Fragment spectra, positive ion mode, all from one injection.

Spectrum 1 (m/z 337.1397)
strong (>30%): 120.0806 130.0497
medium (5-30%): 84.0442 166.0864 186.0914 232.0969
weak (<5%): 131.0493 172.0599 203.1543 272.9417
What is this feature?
Ion C16H21N2O6+, likely [M+H]+ of C16H20N2O6; structure open. Class: Carboxylic acids and derivatives. RT 3.9 min.
Peaks:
232.0969 C13H14NO3+
203.1543 C13H19N2+
186.0914 C12H12NO+
166.0864 C9H12NO2+
130.0497 C5H8NO3+
120.0806 C8H10N+
84.0442 C4H6NO+
Ranked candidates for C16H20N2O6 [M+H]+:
CC(=O)NC(CCC(=O)NC(Cc1ccccc1)C(=O)O)C(=O)O (in silico): 0.19
something else: 0.81

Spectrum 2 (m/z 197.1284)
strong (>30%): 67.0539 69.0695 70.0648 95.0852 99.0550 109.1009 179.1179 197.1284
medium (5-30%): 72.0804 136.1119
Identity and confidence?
The ion is C10H17N2O2+. RT 3.9 min.
Peaks:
197.1284 C10H17N2O2+ precursor
179.1179 C10H15N2O+ (loss of H2O)
136.1119 C9H14N+ (loss of CH3NO2)
109.1009 C8H13+ (loss of C2H4N2O2)
99.0550 C4H7N2O+ (loss of C6H10O)
95.0852 C7H11+
72.0804 C4H10N+
70.0648 C4H8N+
69.0695 C5H9+
67.0539 C5H7+

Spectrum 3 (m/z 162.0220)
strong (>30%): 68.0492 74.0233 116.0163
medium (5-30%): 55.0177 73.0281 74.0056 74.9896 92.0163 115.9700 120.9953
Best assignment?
The ion is C5H8NO3S+. Class: Carboxylic acids and derivatives. RT 3.5 min.
Peaks:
120.9953 C3H5O3S+ (loss of C2H3N)
116.0163 C4H6NOS+ (loss of CH2O2)
92.0163 C2H6NOS+ (loss of C3H2O2)
74.9896 C2H3OS+ (loss of C3H5NO2)
74.0233 C2H4NO2+ (loss of C3H4OS)
74.0056 C2H4NS+ (loss of C3H4O3)
73.0281 C3H5O2+ (loss of C2H3NOS)
68.0492 C4H6N+ (loss of CH2O3S)
55.0177 C3H3O+

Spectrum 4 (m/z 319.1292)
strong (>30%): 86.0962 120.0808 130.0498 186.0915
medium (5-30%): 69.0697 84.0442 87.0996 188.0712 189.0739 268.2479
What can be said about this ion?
The ion is C16H19N2O5+. Class: Carboxylic acids and derivatives. RT 3.9 min.
Peaks:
188.0712 C11H10NO2+
186.0915 C12H12NO+
130.0498 C5H8NO3+
120.0808 C8H10N+
86.0962 C5H12N+
84.0442 C4H6NO+
69.0697 C5H9+
Ranked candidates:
CC(=O)NC(CCC(=O)NC(Cc1ccccc1)C(=O)O)C(=O)O as [M+H-H2O]+ (in silico): 0.13
CC(=O)NC(Cc1ccccc1)C(=O)NC(CCC(=O)O)C(=O)O as [M+H-H2O]+: 0.07
CC(=O)NC(Cc1ccccc1)C(=O)N1C(=O)CCC1C(=O)O as [M+H]+ (in silico): 0.04
something else: 0.76

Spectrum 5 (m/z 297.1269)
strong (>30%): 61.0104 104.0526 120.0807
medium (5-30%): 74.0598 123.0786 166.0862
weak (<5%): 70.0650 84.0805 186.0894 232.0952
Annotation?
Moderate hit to H-Met-Phe-OH, C(=O)(O)C(Cc1ccccc1)NC(=O)C(N)CCSC; C14H20N2O3S as [M+H]+. The formula is firmer than the structure. Belongs to Organic acids and derivatives / Carboxylic acids and derivatives. RT 3.6 min.
Peaks:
166.0862 C9H12NO2+
120.0807 C8H10N+
104.0526 C4H10NS+
84.0805 C5H10N+
74.0598 C3H8NO+
70.0650 C4H8N+
61.0104 C2H5S+

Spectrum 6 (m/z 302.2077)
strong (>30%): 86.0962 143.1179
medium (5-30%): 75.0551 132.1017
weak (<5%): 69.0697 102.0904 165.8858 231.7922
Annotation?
Ion C14H28N3O4+, likely [M+H]+ of C14H27N3O4; structure open. RT 3.9 min.
Peaks:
143.1179 C7H15N2O+
132.1017 C6H14NO2+
86.0962 C5H12N+
75.0551 C2H7N2O+
Ranked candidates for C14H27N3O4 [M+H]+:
Gly-Ile-Ile, CCC(C)C(NC(=O)C(NC(=O)CN)C(C)CC)C(=O)O: 0.17
Gly-Leu-Ile, CCC(C)C(NC(=O)C(CC(C)C)NC(=O)CN)C(=O)O: 0.05
Gly-Ile-Leu, CCC(C)C(NC(=O)CN)C(=O)NC(CC(C)C)C(=O)O: 0.04
something else: 0.74

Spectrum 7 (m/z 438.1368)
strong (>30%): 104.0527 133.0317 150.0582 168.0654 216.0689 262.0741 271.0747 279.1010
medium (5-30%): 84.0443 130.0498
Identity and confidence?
Ion C16H28N3O7S2+, likely [M+H]+ of C16H27N3O7S2; structure open. Class: Carboxylic acids and derivatives. RT 3.8 min.
Peaks:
279.1010 C10H19N2O5S+
271.0747 C11H15N2O4S+
262.0741 C10H16NO5S+
216.0689 C9H14NO3S+
168.0654 C8H10NO3+
150.0582 C5H12NO2S+
133.0317 C5H9O2S+
130.0498 C5H8NO3+
104.0527 C4H10NS+
84.0443 C4H6NO+
Ranked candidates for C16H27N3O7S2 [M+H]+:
CSCCC(NC(=O)CCC(NC(=O)C(CCSC)NC=O)C(=O)O)C(=O)O (in silico): 0.18
something else: 0.82

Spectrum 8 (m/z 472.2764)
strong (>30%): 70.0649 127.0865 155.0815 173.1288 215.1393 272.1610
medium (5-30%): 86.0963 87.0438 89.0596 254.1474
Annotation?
Ion C21H38N5O7+, likely [M+H]+ of C21H37N5O7; structure open. RT 3.4 min.
Peaks:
215.1393 C10H19N2O3+
173.1288 C8H17N2O2+
155.0815 C7H11N2O2+
127.0865 C6H11N2O+
89.0596 C4H9O2+
87.0438 C4H7O2+
86.0963 C5H12N+
70.0649 C4H8N+

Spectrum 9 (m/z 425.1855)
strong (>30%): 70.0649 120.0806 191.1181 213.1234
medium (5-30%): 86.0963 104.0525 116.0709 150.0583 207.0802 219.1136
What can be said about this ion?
Ion C19H29N4O5S+, likely [M+H]+ of C19H28N4O5S; structure open. Class: Polypeptides. RT 3.5 min.
Peaks:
213.1234 C10H17N2O3+
191.1181 C11H15N2O+
150.0583 C5H12NO2S+
120.0806 C8H10N+
116.0709 C5H10NO2+
104.0525 C4H10NS+
86.0963 C5H12N+
70.0649 C4H8N+
Ranked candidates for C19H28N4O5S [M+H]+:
CSCCC(NC(=O)CNC(=O)C(C)NC(=O)C(N)Cc1ccccc1)C(=O)O (in silico): 0.20
something else: 0.80

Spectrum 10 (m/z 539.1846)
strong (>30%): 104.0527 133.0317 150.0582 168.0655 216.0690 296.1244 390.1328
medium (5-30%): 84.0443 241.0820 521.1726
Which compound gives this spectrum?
Ion C20H35N4O9S2+, likely [M+H]+ of C20H34N4O9S2; structure open. Class: Carboxylic acids and derivatives. RT 3.4 min.
Peaks:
521.1726 C20H33N4O8S2+ (loss of H2O)
390.1328 C15H24N3O7S+
216.0690 C9H14NO3S+
168.0655 C8H10NO3+
150.0582 C5H12NO2S+
133.0317 C5H9O2S+
104.0527 C4H10NS+
84.0443 C4H6NO+
Ranked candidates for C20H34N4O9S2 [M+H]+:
CSCCC(NC(=O)CCC(N)C(=O)NC(CCC(=O)NC(CCSC)C(=O)O)C(=O)O)C(=O)O (in silico): 0.20
something else: 0.80

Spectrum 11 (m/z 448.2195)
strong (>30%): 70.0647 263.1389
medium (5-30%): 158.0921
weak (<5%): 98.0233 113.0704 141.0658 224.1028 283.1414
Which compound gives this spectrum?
Ion C21H30N5O6+, likely [M+H]+ of C21H29N5O6; structure open. Class: Polypeptides. RT 3.4 min.
Peaks:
263.1389 C14H19N2O3+
158.0921 C6H12N3O2+
141.0658 C6H9N2O2+
70.0647 C4H8N+
Ranked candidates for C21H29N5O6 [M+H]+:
CC(NC(=O)C(N)CC(N)=O)C(=O)N1CCCC1C(=O)NC(Cc1ccccc1)C(=O)O (in silico): 0.20
something else: 0.80

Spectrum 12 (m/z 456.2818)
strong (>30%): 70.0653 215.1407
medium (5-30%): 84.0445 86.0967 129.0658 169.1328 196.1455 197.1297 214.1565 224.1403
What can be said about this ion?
Ion C21H38N5O6+, likely [M+H]+ of C21H37N5O6; structure open. RT 3.7 min.
Peaks:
215.1407 C13H17N3+•
169.1328 C9H17N2O+
129.0658 C5H9N2O2+
86.0967 C5H12N+
84.0445 C4H6NO+
70.0653 C4H8N+

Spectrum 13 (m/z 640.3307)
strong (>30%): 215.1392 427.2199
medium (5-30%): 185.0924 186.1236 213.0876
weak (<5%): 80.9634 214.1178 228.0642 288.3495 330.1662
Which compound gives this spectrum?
Ion C28H46N7O10+, likely [M+H]+ of C28H45N7O10; structure open. Class: Peptidomimetics. RT 3.4 min.
Peaks:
215.1392 C10H19N2O3+
214.1178 C9H16N3O3+
186.1236 C8H16N3O2+
185.0924 C8H13N2O3+
Ranked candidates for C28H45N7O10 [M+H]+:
CC(C)C(NC(=O)C1CCCN1C(=O)C(CC(=O)O)NC(=O)C1CCCN1C(=O)C(NC(=O)C(N)CC(N)=O)C(C)C)C(=O)O (in silico): 0.14
something else: 0.86

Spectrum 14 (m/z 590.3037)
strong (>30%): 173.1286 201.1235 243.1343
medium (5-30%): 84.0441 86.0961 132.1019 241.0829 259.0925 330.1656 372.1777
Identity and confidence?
Ion C25H44N5O11+, likely [M+H]+ of C25H43N5O11; structure open. Class: Carboxylic acids and derivatives. RT 3.9 min.
Peaks:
372.1777 C18H28O8+•
330.1656 C14H24N3O6+
259.0925 C10H15N2O6+
243.1343 C11H19N2O4+
201.1235 C9H17N2O3+
173.1286 C8H17N2O2+
132.1019 C6H14NO2+
86.0961 C5H12N+
84.0441 C4H6NO+

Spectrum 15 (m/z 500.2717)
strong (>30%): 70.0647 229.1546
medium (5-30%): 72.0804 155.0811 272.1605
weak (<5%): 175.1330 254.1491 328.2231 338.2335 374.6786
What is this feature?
Ion C22H38N5O8+, likely [M+H]+ of C22H37N5O8; structure open. Class: Polypeptides. RT 3.8 min.
Peaks:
272.1605 C12H22N3O4+
254.1491 C12H20N3O3+
229.1546 C11H21N2O3+
155.0811 C7H11N2O2+
72.0804 C4H10N+
70.0647 C4H8N+

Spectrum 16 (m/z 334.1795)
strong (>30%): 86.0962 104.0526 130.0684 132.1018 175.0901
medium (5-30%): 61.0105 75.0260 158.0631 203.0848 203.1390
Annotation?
Ion C14H28N3O4S+, likely [M+H]+ of C14H27N3O4S; structure open. Class: Carboxylic acids and derivatives. RT 3.7 min.
Peaks:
203.1390 C9H19N2O3+
203.0848 C8H15N2O2S+
175.0901 C7H15N2OS+
158.0631 C7H12NOS+
132.1018 C6H14NO2+
130.0684 C6H12NS+
104.0526 C4H10NS+
86.0962 C5H12N+
75.0260 C3H7S+
61.0105 C2H5S+
Ranked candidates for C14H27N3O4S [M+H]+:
Met-Ala-Leu, CSCCC(N)C(=O)NC(C)C(=O)NC(CC(C)C)C(=O)O: 0.20
Met-Ala-Ile, CCC(C)C(NC(=O)C(C)NC(=O)C(N)CCSC)C(=O)O: 0.03
something else: 0.77

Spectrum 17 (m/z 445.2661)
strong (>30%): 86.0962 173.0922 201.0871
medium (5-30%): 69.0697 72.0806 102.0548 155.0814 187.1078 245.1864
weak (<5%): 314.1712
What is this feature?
Ion C20H37N4O7+, likely [M+H]+ of C20H36N4O7; structure open. Class: Polypeptides. RT 3.9 min.
Peaks:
314.1712 C14H24N3O5+
245.1864 C12H25N2O3+
201.0871 C8H13N2O4+
187.1078 C8H15N2O3+
173.0922 C7H13N2O3+
155.0814 C7H11N2O2+
102.0548 C4H8NO2+
86.0962 C5H12N+
72.0806 C4H10N+
69.0697 C5H9+

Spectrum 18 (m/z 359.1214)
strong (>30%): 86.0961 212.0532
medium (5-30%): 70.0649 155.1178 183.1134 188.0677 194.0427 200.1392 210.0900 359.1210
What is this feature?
Ion C16H20N2NaO6+, likely [M+Na]+ of C16H20N2O6; structure open. Class: Carboxylic acids and derivatives. Another ion of the same compound would help confirm this. RT 3.9 min.
Peaks:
359.1210 C16H20N2NaO6+ precursor
212.0532 C7H11NNaO5+
210.0900 C14H12NO+
194.0427 C7H9NNaO4+
188.0677 C9H11NNaO2+
155.1178 C8H15N2O+
86.0961 C5H12N+
70.0649 C4H8N+

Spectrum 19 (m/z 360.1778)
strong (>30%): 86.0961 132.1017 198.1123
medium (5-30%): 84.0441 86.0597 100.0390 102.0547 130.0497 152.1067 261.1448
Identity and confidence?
Ion C15H26N3O7+, likely [M+H]+ of C15H25N3O7; structure open. Class: Carboxylic acids and derivatives. RT 3.5 min.
Peaks:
261.1448 C11H21N2O5+ (loss of C4H5NO2)
198.1123 C10H16NO3+
152.1067 C9H14NO+
132.1017 C6H14NO2+
130.0497 C5H8NO3+
102.0547 C4H8NO2+
100.0390 C4H6NO2+
86.0961 C5H12N+
86.0597 C4H8NO+
84.0441 C4H6NO+
Ranked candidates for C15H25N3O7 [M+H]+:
CC(=O)NCC(=O)NC(CCC(=O)NC(CC(C)C)C(=O)O)C(=O)O (in silico): 0.12
something else: 0.88

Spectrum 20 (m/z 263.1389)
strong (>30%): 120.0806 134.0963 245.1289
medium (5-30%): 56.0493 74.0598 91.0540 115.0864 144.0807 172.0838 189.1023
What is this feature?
The ion is C14H19N2O3+. Class: Carboxylic acids and derivatives. RT 3.7 min.
Peaks:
245.1289 C14H17N2O2+ (loss of H2O)
189.1023 C11H13N2O+ (loss of C3H6O2)
144.0807 C10H10N+
134.0963 C9H12N+
120.0806 C8H10N+
115.0864 C5H11N2O+
91.0540 C7H7+
74.0598 C3H8NO+
56.0493 C3H6N+

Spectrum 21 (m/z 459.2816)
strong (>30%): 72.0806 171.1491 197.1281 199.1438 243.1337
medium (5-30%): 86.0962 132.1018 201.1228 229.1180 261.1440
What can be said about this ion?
Ion C21H39N4O7+, likely [M+H]+ of C21H38N4O7; structure open. RT 3.9 min.
Peaks:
261.1440 C11H21N2O5+
243.1337 C11H19N2O4+
229.1180 C10H17N2O4+
201.1228 C9H17N2O3+
199.1438 C10H19N2O2+
197.1281 C10H17N2O2+
171.1491 C9H19N2O+
132.1018 C6H14NO2+
86.0962 C5H12N+
72.0806 C4H10N+
Ranked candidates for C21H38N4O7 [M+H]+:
CC(C)CC(NC(=O)C(CCC(=O)O)NC(=O)C(NC(=O)C(N)C(C)C)C(C)C)C(=O)O (in silico): 0.13
CCC(C)C(NC(=O)C(CCC(=O)O)NC(=O)C(NC(=O)C(N)C(C)C)C(C)C)C(=O)O (in silico): 0.03
something else: 0.84

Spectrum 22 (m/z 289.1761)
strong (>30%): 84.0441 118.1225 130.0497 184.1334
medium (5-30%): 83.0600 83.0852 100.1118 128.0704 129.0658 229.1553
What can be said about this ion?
Ion C13H25N2O5+, likely [M+H]+ of C13H24N2O5; structure open. Class: Carboxylic acids and derivatives. RT 3.4 min.
Peaks:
229.1553 C11H21N2O3+ (loss of C2H4O2)
184.1334 C10H18NO2+
130.0497 C5H8NO3+
129.0658 C5H9N2O2+
128.0704 C6H10NO2+
118.1225 C6H16NO+
100.1118 C6H14N+
84.0441 C4H6NO+
83.0852 C6H11+
83.0600 C4H7N2+

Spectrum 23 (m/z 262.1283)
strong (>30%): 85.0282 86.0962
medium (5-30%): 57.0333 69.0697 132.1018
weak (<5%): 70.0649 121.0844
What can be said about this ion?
Ion C11H20NO6+, likely [M+H]+ of C11H19NO6; structure open. Class: Carboxylic acids and derivatives. RT 3.5 min.
Peaks:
132.1018 C6H14NO2+
86.0962 C5H12N+
85.0282 C4H5O2+
69.0697 C5H9+
57.0333 C3H5O+
Ranked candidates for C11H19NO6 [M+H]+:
CC(C)CC(NC(=O)CCC(O)C(=O)O)C(=O)O (in silico): 0.15
something else: 0.85

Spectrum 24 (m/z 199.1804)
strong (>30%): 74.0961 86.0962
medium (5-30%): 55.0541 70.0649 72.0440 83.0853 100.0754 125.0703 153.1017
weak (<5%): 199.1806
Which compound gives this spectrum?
Ion C11H23N2O+, likely [M+H]+ of C11H22N2O; structure open. Class: Organic carbonic acids and derivatives. RT 3.5 min.
Peaks:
199.1806 C11H23N2O+ precursor
100.0754 C5H10NO+ (loss of C6H13N)
86.0962 C5H12N+
83.0853 C6H11+
74.0961 C4H12N+
72.0440 C3H6NO+
70.0649 C4H8N+
55.0541 C4H7+
Ranked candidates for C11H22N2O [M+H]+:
3-cyclohexyl-1,1-diethylurea, CCN(CC)C(=O)NC1CCCCC1: 0.20
something else: 0.80

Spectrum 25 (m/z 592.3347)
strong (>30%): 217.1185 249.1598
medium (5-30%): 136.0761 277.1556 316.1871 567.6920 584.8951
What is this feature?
Ion C29H46N5O8+, likely [M+H]+ of C29H45N5O8; structure open. RT 3.8 min.
Peaks:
316.1871 C14H26N3O5+
249.1598 C14H21N2O2+
217.1185 C9H17N2O4+
136.0761 C8H10NO+
Ranked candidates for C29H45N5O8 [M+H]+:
CC(C)CC(NC(=O)C(N)Cc1ccc(O)cc1)C(=O)NC(C(=O)N1CCCC1C(=O)NC(C(=O)O)C(C)O)C(C)C (in silico): 0.06
CCC(C)C(NC(=O)C(N)Cc1ccc(O)cc1)C(=O)NC(C(=O)N1CCCC1C(=O)NC(C(=O)O)C(C)O)C(C)C (in silico): 0.05
something else: 0.89

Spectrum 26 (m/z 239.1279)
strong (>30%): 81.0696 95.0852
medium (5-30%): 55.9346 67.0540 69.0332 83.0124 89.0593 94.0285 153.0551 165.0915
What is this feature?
Ion C13H19O4+, likely [M+H]+ of C13H18O4; structure open. RT 3.8 min.
Peaks:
165.0915 C10H13O2+ (loss of C3H6O2)
153.0551 C8H9O3+ (loss of C5H10O)
95.0852 C7H11+
89.0593 C4H9O2+
83.0124 C4H3O2+
81.0696 C6H9+
69.0332 C4H5O+
67.0540 C5H7+
Ranked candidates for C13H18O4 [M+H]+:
Penpolonin A, CC(=CC(C)C(C)O)c1cc(O)c(C)c(=O)o1: 0.09
4-hydroxy-6-pentan-2-yl-3-propanoylpyran-2-one, CCCC(C)c1cc(O)c(C(=O)CC)c(=O)o1: 0.05
Penpolonin B, CC(=CC(C)CCO)c1cc(O)c(C)c(=O)o1: 0.04
CC=CCCC(O)Cc1cc(O)c(C)c(=O)o1: 0.03
something else: 0.79

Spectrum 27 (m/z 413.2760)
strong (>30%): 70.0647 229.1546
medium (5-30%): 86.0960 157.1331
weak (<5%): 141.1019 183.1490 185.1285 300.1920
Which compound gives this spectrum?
Ion C20H37N4O5+, likely [M+H]+ of C20H36N4O5; structure open. Class: Polypeptides. RT 3.7 min.
Peaks:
229.1546 C11H21N2O3+
183.1490 C10H19N2O+
157.1331 C8H17N2O+
86.0960 C5H12N+
70.0647 C4H8N+

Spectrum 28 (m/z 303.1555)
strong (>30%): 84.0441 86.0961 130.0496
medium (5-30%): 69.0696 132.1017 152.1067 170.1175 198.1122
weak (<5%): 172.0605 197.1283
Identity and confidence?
Ion C13H23N2O6+, likely [M+H]+ of C13H22N2O6; structure open. Class: Carboxylic acids and derivatives. RT 3.5 min.
Peaks:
198.1122 C10H16NO3+
170.1175 C9H16NO2+
152.1067 C9H14NO+
132.1017 C6H14NO2+
130.0496 C5H8NO3+
86.0961 C5H12N+
84.0441 C4H6NO+
69.0696 C5H9+
Ranked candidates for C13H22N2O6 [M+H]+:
CC(=O)NC(CCC(=O)NC(CC(C)C)C(=O)O)C(=O)O (in silico): 0.19
something else: 0.81

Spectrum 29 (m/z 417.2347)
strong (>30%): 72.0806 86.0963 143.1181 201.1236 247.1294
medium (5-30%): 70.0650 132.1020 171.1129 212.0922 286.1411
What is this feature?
Ion C18H33N4O7+, likely [M+H]+ of C18H32N4O7; structure open. Class: Polypeptides. RT 3.4 min.
Peaks:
247.1294 C10H19N2O5+
212.0922 C10H14NO4+
201.1236 C9H17N2O3+
171.1129 C8H15N2O2+
143.1181 C7H15N2O+
132.1020 C6H14NO2+
86.0963 C5H12N+
72.0806 C4H10N+
70.0650 C4H8N+
Ranked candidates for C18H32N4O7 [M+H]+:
CC(C)CC(NC(=O)CN)C(=O)NC(C(=O)NC(CCC(=O)O)C(=O)O)C(C)C (in silico): 0.10
CCC(C)C(NC(=O)CN)C(=O)NC(C(=O)NC(CCC(=O)O)C(=O)O)C(C)C (in silico): 0.03
something else: 0.87

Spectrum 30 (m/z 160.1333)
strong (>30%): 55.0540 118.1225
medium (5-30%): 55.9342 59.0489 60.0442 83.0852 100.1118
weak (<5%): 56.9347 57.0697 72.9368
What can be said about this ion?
The ion is C8H18NO2+. RT 3.5 min.
Peaks:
118.1225 C6H16NO+ (loss of C2H2O)
100.1118 C6H14N+ (loss of C2H4O2)
83.0852 C6H11+ (loss of C2H7NO2)
60.0442 C2H6NO+
59.0489 C3H7O+
57.0697 C4H9+
55.0540 C4H7+

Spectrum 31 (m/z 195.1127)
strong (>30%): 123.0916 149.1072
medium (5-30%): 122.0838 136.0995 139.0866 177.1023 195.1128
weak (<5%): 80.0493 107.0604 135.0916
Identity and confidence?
Ion C10H15N2O2+, likely [M+H]+ of C10H14N2O2; structure open. Class: Diazines. RT 3.6 min.
Peaks:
195.1128 C10H15N2O2+ precursor
177.1023 C10H13N2O+ (loss of H2O)
149.1072 C9H13N2+ (loss of CH2O2)
139.0866 C7H11N2O+ (loss of C3H4O)
135.0916 C8H11N2+ (loss of C2H4O2)
123.0916 C7H11N2+ (loss of C3H4O2)
122.0838 C7H10N2+•
Ranked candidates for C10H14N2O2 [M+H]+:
4-(5,6-dimethylpyrazin-2-yl)butanoic acid, Cc1ncc(CCCC(=O)O)nc1C: 0.10
Cc1cnc(C)c(CCCC(=O)O)n1 (in silico): 0.07
Cc1cnc(CCCC(=O)O)c(C)n1 (in silico): 0.04
something else: 0.79

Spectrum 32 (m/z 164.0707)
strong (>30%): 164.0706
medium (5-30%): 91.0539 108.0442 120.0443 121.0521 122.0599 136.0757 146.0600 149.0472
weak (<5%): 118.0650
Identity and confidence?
Ion C9H10NO2+, likely [M+H]+ of C9H9NO2; structure open. RT 3.4 min.
Peaks:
164.0706 C9H10NO2+ precursor
149.0472 C8H7NO2+•
146.0600 C9H8NO+ (loss of H2O)
136.0757 C8H10NO+ (loss of CO)
122.0599 C7H8NO+ (loss of C2H2O)
121.0521 C7H7NO+•
120.0443 C7H6NO+ (loss of C2H4O)
118.0650 C8H8N+ (loss of CH2O2)
108.0442 C6H6NO+ (loss of C3H4O)
91.0539 C7H7+ (loss of C2H3NO2)
Ranked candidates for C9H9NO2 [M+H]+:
3,4-dihydro-2H-quinolizine-1,6-dione, O=C1CCCn2c1cccc2=O: 0.18
3-hydroxy-5-methyl-5,6-dihydrocyclopenta[b]pyridin-7-one, CC1CC(=O)c2ncc(O)cc21: 0.14
something else: 0.68

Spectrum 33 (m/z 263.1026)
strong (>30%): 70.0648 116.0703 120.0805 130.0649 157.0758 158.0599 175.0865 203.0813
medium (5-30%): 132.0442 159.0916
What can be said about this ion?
The ion is C13H15N2O4+. RT 3.3 min.
Peaks:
203.0813 C11H11N2O2+ (loss of C2H4O2)
175.0865 C10H11N2O+ (loss of C3H4O3)
159.0916 C10H11N2+
158.0599 C10H8NO+
157.0758 C10H9N2+
132.0442 C8H6NO+
130.0649 C9H8N+
120.0805 C8H10N+
116.0703 C5H10NO2+
70.0648 C4H8N+
Ranked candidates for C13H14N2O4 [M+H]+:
CC(=O)N1C(C(=O)O)CC2(O)c3ccccc3NC12: 0.16
something else: 0.84

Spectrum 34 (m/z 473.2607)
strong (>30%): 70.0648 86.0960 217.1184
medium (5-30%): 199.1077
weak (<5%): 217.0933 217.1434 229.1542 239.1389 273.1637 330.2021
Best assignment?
The ion is C21H37N4O8+. Class: Polypeptides. RT 3.7 min.
Peaks:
217.1184 C9H17N2O4+
199.1077 C9H15N2O3+
86.0960 C5H12N+
70.0648 C4H8N+

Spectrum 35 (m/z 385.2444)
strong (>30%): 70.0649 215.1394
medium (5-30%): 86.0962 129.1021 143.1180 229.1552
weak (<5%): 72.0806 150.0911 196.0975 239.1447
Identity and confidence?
Ion C18H33N4O5+, likely [M+H]+ of C18H32N4O5; structure open. Class: Polypeptides. RT 3.6 min.
Peaks:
229.1552 C11H21N2O3+
215.1394 C10H19N2O3+
143.1180 C7H15N2O+
129.1021 C6H13N2O+
86.0962 C5H12N+
72.0806 C4H10N+
70.0649 C4H8N+
Ranked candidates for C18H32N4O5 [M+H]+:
CC(C)CC(NC(=O)C1CCCN1C(=O)CNC(=O)C(N)C(C)C)C(=O)O (in silico): 0.04
CCC(C)C(NC(=O)C1CCCN1C(=O)CNC(=O)C(N)C(C)C)C(=O)O (in silico): 0.04
CCC(C)C(NC(=O)C1CCCN1C(=O)C(NC(=O)CN)C(C)C)C(=O)O (in silico): 0.03
something else: 0.89

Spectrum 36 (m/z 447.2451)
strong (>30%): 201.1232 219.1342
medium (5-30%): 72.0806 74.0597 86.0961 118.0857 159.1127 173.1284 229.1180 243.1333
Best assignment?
Ion C19H35N4O8+, likely [M+H]+ of C19H34N4O8; structure open. Class: Polypeptides. RT 3.6 min.
Peaks:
243.1333 C11H19N2O4+
229.1180 C10H17N2O4+
219.1342 C9H19N2O4+
201.1232 C9H17N2O3+
173.1284 C8H17N2O2+
159.1127 C7H15N2O2+
118.0857 C5H12NO2+
86.0961 C5H12N+
74.0597 C3H8NO+
72.0806 C4H10N+

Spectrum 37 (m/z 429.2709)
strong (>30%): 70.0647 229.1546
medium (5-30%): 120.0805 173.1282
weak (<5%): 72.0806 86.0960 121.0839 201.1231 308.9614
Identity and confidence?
Ion C20H37N4O6+, likely [M+H]+ of C20H36N4O6; structure open. RT 3.6 min.
Peaks:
229.1546 C11H21N2O3+
201.1231 C9H17N2O3+
173.1282 C8H17N2O2+
120.0805 C8H10N+
70.0647 C4H8N+

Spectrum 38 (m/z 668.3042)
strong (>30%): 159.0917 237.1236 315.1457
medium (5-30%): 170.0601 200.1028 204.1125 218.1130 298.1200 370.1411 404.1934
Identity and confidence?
Ion C32H42N7O9+, likely [M+H]+ of C32H41N7O9; structure open. Class: Polypeptides. RT 3.7 min.
Peaks:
370.1411 C20H16N7O+
237.1236 C12H17N2O3+
218.1130 C8H16N3O4+
204.1125 C11H14N3O+
200.1028 C8H14N3O3+
170.0601 C11H8NO+
159.0917 C10H11N2+

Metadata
Organism: Amycolatopsis japonicum
Instrument: Orbitrap ID-X
Preparation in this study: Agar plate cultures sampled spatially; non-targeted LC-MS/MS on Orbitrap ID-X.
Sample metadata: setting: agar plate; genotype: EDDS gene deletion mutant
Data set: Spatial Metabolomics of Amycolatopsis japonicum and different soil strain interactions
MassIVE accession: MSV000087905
